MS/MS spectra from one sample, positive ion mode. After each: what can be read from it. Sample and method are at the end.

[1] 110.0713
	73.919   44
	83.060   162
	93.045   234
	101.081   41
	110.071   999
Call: Likely formula C5H7N3 ([M+H]+, ion C5H8N3+). Retention 398 s.
Possible structures for C5H7N3 [M+H]+ (probability): 2,3-Diaminopyridine, Nc1cccnc1N, p=0.40; 2-amino-4-methylpyrimidine, Cc1ccnc(N)n1, p=0.03; other, p=0.57

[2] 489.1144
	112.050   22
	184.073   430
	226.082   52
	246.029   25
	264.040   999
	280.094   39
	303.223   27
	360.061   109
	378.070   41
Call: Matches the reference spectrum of Citicoline. Formula C14H27N4O11P2, ion [M]+, structure C[N+](C)(C)CCOP(=O)(O)OP(=O)(O)OCC1OC(n2ccc(N)nc2=O)C(O)C1O. Retention 418 s.

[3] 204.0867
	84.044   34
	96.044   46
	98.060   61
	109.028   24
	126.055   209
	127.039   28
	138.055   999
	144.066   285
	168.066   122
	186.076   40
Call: Composition C8H14NO5+; not identified further. Retention 420 s.

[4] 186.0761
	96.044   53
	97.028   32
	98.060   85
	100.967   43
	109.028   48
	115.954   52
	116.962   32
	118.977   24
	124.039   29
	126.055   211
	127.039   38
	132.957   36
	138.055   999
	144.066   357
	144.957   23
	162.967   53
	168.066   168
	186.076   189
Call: Composition C8H12NO4+; not identified further. Retention 421 s.

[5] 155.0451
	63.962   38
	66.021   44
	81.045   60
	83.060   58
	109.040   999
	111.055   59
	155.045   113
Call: Likely formula C6H6N2O3 ([M+H]+, ion C6H7N2O3+). Retention 422 s.
Possible structures for C6H6N2O3 [M+H]+ (probability): 3-(1H-imidazol-5-yl)-2-oxopropanoic acid, O=C(O)C(=O)Cc1cnc[nH]1, p=0.33; other, p=0.67

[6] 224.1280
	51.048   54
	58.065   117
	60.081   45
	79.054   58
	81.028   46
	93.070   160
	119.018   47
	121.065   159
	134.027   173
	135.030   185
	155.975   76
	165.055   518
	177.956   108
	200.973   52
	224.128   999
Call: Composition C12H18NO3+; not identified further. Retention 426 s.

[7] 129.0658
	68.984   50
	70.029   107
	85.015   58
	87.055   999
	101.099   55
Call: Likely formula C5H8N2O2 ([M+H]+, ion C5H9N2O2+). Retention 437 s.
Possible structures for C5H8N2O2 [M+H]+ (probability): 1-acetylimidazolidin-2-one, CC(=O)N1CCNC1=O, p=0.28; other, p=0.72

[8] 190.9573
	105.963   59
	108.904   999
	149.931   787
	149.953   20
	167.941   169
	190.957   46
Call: Not annotated. Retention 441 s.

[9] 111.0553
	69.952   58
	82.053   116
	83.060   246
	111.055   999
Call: Likely formula C5H6N2O ([M+H]+, ion C5H7N2O+). Retention 444 s.
Possible structures for C5H6N2O [M+H]+ (probability): Imidazole-4-acetaldehyde, O=CCc1c[nH]cn1, p=0.47; other, p=0.53

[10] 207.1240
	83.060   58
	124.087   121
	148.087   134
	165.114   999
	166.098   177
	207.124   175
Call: Likely formula C10H14N4O ([M+H]+, ion C10H15N4O+). Retention 446 s.

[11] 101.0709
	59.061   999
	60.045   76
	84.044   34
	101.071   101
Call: Likely formula C4H8N2O ([M+H]+, ion C4H9N2O+). Retention 476 s.
Possible structures for C4H8N2O [M+H]+ (probability): N-(1-aminoethylidene)acetamide, CC(=O)N=C(C)N, p=0.10; N-(methyliminomethyl)acetamide, CN=CNC(C)=O, p=0.05; other, p=0.85

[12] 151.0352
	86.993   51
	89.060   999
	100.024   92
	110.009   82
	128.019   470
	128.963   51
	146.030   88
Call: No annotation. Retention 487 s.

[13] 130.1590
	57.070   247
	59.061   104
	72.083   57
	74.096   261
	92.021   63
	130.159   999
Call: Composition C8H20N+; not identified further. Retention 636 s.

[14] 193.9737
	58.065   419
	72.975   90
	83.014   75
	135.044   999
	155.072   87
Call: Unassigned. Retention 647 s.

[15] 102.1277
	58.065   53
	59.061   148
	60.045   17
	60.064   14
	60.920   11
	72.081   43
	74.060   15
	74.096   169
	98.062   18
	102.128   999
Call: Likely formula C6H15N ([M+H]+, ion C6H16N+). Retention 651 s.
Possible structures for C6H15N [M+H]+ (probability): Triethylamine, CCN(CC)CC, p=0.35; N,N-dimethylbutylamine, CCCCN(C)C, p=0.04; hexylamine, CCCCCCN, p=0.03; other, p=0.58

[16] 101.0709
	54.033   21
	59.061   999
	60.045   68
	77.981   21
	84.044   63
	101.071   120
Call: Likely formula C4H8N2O ([M+H]+, ion C4H9N2O+). Retention 683 s.
Possible structures for C4H8N2O [M+H]+ (probability): N-(methyliminomethyl)acetamide, CN=CNC(C)=O, p=0.08; N-(1-aminoethylidene)acetamide, CC(=O)N=C(C)N, p=0.06; other, p=0.86

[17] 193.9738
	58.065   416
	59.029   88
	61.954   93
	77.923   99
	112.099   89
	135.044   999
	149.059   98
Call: Unknown. Retention 687 s.

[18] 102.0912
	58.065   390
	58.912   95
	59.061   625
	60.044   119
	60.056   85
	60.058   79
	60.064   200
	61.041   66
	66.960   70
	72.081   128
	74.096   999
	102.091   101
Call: Composition C5H12NO+; not identified further. Retention 754 s.

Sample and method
Source: Komagataella phaffii
MS platform: Q Exactive HF
Method: HILIC BEH Amide, positive mode, ddMS2, Q Exactive HF
Carbon isotope: 12C (unlabelled)
Study: Komagataella phaffii metabolites BEH Amide 10mM HCOONH4 15min
